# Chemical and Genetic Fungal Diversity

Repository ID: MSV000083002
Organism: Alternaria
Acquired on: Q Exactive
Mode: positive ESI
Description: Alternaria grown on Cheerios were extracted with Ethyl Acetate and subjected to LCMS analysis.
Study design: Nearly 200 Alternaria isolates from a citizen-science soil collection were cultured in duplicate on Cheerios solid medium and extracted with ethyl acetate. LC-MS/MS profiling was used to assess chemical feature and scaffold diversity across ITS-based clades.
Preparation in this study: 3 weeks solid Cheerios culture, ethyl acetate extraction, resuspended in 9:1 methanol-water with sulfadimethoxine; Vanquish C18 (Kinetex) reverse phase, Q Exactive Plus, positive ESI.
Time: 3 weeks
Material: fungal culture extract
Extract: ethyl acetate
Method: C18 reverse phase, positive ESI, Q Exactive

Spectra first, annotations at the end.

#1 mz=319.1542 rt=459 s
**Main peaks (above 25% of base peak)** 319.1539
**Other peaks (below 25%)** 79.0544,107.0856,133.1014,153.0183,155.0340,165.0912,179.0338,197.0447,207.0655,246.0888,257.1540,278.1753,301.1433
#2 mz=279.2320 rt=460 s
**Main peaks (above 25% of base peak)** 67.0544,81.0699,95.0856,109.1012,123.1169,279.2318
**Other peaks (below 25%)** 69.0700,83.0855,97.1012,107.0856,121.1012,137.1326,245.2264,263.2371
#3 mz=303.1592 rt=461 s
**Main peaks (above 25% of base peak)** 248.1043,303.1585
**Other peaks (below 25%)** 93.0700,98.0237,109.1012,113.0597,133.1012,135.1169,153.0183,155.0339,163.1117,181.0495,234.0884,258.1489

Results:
1 (319.1542): Ion formula probably C18H23O5+.
Assigned peaks: 79.0544 C6H7+ | 107.0856 C8H11+ | 133.1014 C10H13+ (loss of C8H10O5) | 153.0183 C7H5O4+ (loss of C11H18O) | 155.0340 C7H7O4+ (loss of C11H16O) | 165.0912 C10H13O2+ (loss of C8H10O3) | 179.0338 C9H7O4+ (loss of C9H16O) | 197.0447 C9H9O5+ (loss of C9H14) | 207.0655 C11H11O4+ (loss of C7H12O) | 246.0888 C14H14O4+• | 257.1540 C17H21O2+ (loss of CH2O3) | 301.1433 C18H21O4+ (loss of H2O) | 319.1539 precursor
2 (279.2320): The ion is C18H31O2+. Class: Fatty Acyls.
Assigned peaks: 67.0544 C5H7+ | 69.0700 C5H9+ | 81.0699 C6H9+ (loss of C12H22O2) | 83.0855 C6H11+ (loss of C12H20O2) | 95.0856 C7H11+ (loss of C11H20O2) | 97.1012 C7H13+ (loss of C11H18O2) | 107.0856 C8H11+ (loss of C10H20O2) | 109.1012 C8H13+ (loss of C10H18O2) | 121.1012 C9H13+ (loss of C9H18O2) | 123.1169 C9H15+ (loss of C9H16O2) | 137.1326 C10H17+ (loss of C8H14O2) | 279.2318 precursor
3 (303.1592): Ion C18H23O4+, likely [M+H]+ of C18H22O4; structure open.
Assigned peaks: 93.0700 C7H9+ | 109.1012 C8H13+ (loss of C10H10O4) | 113.0597 C6H9O2+ (loss of C12H14O2) | 133.1012 C10H13+ (loss of C8H10O4) | 135.1169 C10H15+ (loss of C8H8O4) | 153.0183 C7H5O4+ (loss of C11H18) | 155.0339 C7H7O4+ (loss of C11H16) | 163.1117 C11H15O+ (loss of C7H8O3) | 181.0495 C9H9O4+ (loss of C9H14) | 234.0884 C13H14O4+• | 248.1043 C14H16O4+• | 303.1585 precursor
Structure candidates for C18H22O4 [M+H]+, most likely first: prosolanapyrone III, CC=CC=CCCCCC=Cc1cc(OC)c(C=O)c(=O)o1, p=0.21 | C=C1CCC(=C(C)C)CC1CC1=C(O)C(=O)C(OC)=CC1=O, p=0.09 | Solanapyrone A, COc1cc(C2C(C)C=CC3CCCCC32)oc(=O)c1C=O, p=0.07 | other, p=0.63
